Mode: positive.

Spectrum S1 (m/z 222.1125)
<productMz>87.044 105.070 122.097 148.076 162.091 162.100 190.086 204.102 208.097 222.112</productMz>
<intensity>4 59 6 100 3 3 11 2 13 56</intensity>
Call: C12H16NO3+; most likely C12H15NO3 as [M+H]+. No structure assigned. Likely class: Fatty Acyls. tR 837 s.
Chance of each structure for C12H15NO3 [M+H]+: 0.18 methyl 3-oxo-3-(2-phenylethylamino)propanoate, COC(=O)CC(=O)NCCc1ccccc1; 0.04 O=C(O)CCC(=O)NCCc1ccccc1; 0.78 other

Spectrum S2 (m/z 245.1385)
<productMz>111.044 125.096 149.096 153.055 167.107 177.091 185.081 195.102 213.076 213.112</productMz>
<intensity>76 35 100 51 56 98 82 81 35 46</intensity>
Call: C12H21O5+; most likely C12H20O5 as [M+H]+. No structure assigned. tR 838 s.

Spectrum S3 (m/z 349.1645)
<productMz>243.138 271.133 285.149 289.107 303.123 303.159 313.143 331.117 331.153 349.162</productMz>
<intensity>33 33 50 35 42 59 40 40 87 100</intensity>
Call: No confident match or formula. tR 841 s.

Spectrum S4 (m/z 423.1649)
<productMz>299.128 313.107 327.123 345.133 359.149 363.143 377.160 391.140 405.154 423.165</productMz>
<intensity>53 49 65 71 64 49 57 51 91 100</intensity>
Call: C21H27O9+; most likely C21H26O9 as [M+H]+. No structure assigned. tR 844 s.

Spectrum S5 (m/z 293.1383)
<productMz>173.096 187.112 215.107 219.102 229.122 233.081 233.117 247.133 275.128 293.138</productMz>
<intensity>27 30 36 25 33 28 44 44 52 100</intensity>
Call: The ion is C16H21O5+. tR 844 s.

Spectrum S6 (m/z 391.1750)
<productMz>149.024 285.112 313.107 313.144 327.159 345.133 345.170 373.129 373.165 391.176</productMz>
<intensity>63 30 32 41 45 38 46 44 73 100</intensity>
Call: C21H27O7+; most likely C21H26O7 as [M+H]+. No structure assigned. tR 844 s.

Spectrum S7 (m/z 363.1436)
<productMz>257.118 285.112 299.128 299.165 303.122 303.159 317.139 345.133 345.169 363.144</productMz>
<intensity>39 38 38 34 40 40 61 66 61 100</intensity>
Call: C19H23O7+; most likely C19H22O7 as [M+H]+. No structure assigned. tR 849 s.
Chance of each structure for C19H22O7 [M+H]+: 0.13 Nagilactone C, CC(C)c1oc(=O)cc2c1C(O)C1OC(=O)C3(C)C(O)C4OC4C2(C)C13; 0.87 other

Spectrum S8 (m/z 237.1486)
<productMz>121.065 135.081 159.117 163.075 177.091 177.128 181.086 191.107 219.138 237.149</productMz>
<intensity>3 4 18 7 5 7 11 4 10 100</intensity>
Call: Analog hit: Zerumbone epoxide | CC1=CCCC2(C)OC2CC(C)(C)C=CC1=O | [M+H]+ | delta +1.9793 | +O -CH2. That gives C14H20O3 ([M+H]+). The scaffold is a hypothesis. tR 850 s.

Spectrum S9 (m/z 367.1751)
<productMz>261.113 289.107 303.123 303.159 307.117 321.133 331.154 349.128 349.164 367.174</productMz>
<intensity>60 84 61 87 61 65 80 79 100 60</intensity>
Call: C19H27O7+; most likely C19H26O7 as [M+H]+. No structure assigned. tR 852 s.

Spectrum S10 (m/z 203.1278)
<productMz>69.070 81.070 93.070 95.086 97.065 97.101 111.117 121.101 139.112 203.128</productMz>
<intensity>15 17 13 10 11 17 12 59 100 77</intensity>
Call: C10H18O4, seen as [M+H]+. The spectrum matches Sebacic acid, O=C(O)CCCCCCCCC(=O)O (MSI level 2). Compound class: Fatty Acyls. tR 855 s.

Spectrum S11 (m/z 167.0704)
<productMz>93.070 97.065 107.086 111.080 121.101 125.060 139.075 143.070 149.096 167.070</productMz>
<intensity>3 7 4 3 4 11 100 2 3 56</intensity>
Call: The ion is C9H11O3+. tR 855 s.

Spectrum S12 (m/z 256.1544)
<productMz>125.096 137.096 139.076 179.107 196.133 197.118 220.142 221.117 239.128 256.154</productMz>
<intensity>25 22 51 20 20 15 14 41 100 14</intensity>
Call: The ion is C13H22NO4+. tR 856 s.

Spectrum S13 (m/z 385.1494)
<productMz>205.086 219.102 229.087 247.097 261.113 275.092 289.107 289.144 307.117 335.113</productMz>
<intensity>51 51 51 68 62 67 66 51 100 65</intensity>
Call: C18H25O9+; most likely C18H24O9 as [M+H]+. No structure assigned. tR 857 s.

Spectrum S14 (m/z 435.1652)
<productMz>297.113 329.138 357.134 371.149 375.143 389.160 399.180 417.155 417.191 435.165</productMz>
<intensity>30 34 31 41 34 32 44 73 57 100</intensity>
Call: The ion is C22H27O9+. tR 859 s.

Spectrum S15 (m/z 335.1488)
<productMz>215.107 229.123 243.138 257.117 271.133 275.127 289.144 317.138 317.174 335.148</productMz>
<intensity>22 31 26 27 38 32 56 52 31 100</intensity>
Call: The ion is C18H23O6+. tR 860 s.

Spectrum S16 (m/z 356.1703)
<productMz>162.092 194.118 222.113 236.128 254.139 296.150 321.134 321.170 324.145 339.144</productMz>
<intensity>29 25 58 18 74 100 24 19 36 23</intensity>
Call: The ion is C17H26NO7+. tR 861 s.

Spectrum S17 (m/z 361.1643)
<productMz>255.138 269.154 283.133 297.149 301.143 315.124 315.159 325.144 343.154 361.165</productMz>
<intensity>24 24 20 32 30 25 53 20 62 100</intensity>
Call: The ion is C20H25O6+. tR 866 s.

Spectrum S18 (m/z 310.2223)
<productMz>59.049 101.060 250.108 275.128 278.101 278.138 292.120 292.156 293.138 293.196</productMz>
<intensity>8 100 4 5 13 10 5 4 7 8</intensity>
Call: C14H32NO6+; most likely C14H28O6 as [M+NH4]+. No structure assigned. tR 869 s.

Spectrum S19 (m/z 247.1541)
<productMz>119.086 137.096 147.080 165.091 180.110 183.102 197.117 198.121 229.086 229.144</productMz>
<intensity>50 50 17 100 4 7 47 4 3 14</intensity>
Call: C12H23O5+; most likely C12H22O5 as [M+H]+. No structure assigned. tR 875 s.

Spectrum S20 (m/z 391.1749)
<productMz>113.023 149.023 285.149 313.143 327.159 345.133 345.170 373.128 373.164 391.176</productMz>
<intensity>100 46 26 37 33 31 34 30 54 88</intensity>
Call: C21H27O7+; most likely C21H26O7 as [M+H]+. No structure assigned. tR 876 s.
Chance of each structure for C21H26O7 [M+H]+: 0.39 Salvinorin B, COC(=O)C1CC(O)C(=O)C2C1(C)CCC1C(=O)OC(c3ccoc3)CC12C; 0.11 COC1=CC(O)C2CC3OC(=O)CC4C(C)=C(OC)C(=O)C(C2(C)C1=O)C34C; 0.50 other

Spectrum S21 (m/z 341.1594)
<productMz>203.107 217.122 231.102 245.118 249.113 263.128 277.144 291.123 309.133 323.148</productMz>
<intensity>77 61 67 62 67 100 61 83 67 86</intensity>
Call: C17H25O7+; most likely C17H24O7 as [M+H]+. No structure assigned. tR 880 s.

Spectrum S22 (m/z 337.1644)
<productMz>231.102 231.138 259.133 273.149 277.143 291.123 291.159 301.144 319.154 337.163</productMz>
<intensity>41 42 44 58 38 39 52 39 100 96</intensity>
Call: C18H25O6+; most likely C18H24O6 as [M+H]+. No structure assigned. tR 881 s.

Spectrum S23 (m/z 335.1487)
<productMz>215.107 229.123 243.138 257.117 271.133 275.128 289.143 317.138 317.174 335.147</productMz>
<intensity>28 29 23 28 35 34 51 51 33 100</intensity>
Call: The ion is C18H23O6+. tR 882 s.

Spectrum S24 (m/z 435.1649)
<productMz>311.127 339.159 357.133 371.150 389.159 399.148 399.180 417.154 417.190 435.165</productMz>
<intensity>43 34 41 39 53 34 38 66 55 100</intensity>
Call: The ion is C22H27O9+. tR 884 s.

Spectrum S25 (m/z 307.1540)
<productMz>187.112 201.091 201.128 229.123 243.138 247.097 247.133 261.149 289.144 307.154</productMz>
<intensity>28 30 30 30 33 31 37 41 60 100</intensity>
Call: The ion is C17H23O5+. tR 884 s.

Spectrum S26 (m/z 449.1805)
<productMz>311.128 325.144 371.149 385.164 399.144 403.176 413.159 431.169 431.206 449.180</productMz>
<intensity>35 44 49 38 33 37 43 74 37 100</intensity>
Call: C23H29O9+; most likely C23H28O9 as [M+H]+. No structure assigned. tR 885 s.

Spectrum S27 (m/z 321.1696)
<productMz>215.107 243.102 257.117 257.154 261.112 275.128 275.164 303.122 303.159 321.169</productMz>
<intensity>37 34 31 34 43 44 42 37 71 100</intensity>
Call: C18H25O5+; most likely C18H24O5 as [M+H]+. No structure assigned. tR 885 s.

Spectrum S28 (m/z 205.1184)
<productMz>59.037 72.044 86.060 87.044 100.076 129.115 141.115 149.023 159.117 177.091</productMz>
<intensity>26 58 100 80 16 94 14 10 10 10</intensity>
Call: C8H17N2O4+; most likely C8H16N2O4 as [M+H]+. No structure assigned. tR 885 s.
Chance of each structure for C8H16N2O4 [M+H]+: 0.37 (8-amino-8-oxooctyl) nitrate, NC(=O)CCCCCCCO[N+](=O)[O-]; 0.63 other

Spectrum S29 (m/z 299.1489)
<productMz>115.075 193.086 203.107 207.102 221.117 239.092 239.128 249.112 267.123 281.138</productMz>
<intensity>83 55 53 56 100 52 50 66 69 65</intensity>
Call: C15H23O6+; most likely C15H22O6 as [M+H]+. No structure assigned. tR 893 s.

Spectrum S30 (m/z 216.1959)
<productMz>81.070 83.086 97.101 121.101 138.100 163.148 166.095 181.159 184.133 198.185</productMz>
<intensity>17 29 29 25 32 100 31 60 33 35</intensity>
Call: The ion is C12H26NO2+. tR 894 s.

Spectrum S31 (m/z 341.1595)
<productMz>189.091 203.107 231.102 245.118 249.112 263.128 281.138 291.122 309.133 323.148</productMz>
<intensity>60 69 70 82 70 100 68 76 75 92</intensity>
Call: C17H25O7+; most likely C17H24O7 as [M+H]+. No structure assigned. tR 901 s.

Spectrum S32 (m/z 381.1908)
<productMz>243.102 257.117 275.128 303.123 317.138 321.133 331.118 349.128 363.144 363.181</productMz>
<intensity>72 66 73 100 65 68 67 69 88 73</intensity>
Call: C20H29O7+; most likely C20H28O7 as [M+H]+. No structure assigned. tR 901 s.

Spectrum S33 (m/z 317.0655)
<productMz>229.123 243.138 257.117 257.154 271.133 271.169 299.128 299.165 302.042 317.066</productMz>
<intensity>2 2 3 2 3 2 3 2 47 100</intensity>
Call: The ion is C16H13O7+. tR 902 s.

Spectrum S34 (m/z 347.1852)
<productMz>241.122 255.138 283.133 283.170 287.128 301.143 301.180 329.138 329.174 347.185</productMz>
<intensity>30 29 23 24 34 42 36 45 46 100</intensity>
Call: The ion is C20H27O5+. tR 903 s.

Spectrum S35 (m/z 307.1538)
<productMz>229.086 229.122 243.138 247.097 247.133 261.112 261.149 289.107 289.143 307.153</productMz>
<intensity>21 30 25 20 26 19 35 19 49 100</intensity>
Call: The ion is C17H23O5+. tR 906 s.

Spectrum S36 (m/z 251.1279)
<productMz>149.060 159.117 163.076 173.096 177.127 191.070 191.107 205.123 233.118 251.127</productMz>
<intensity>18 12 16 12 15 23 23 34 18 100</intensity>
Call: The ion is C14H19O4+. tR 908 s.

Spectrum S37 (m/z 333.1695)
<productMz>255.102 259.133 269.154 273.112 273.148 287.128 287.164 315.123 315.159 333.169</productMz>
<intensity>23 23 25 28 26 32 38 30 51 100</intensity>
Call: The ion is C19H25O5+. tR 911 s.

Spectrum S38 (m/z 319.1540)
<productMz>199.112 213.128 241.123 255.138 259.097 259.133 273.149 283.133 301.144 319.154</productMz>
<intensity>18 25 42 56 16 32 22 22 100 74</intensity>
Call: The ion is C18H23O5+. tR 913 s.

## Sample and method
Listed for the study as a whole: Synechococcus, environmental samples
Mass spectrometer: Q Exactive HF
Preparation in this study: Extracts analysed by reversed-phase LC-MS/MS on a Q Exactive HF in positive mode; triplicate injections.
Material: marine dissolved organic matter
Method: positive mode LC-MS/MS, Q Exactive HF
Study: DOM Interlab-LCMS 2021 - Lab24
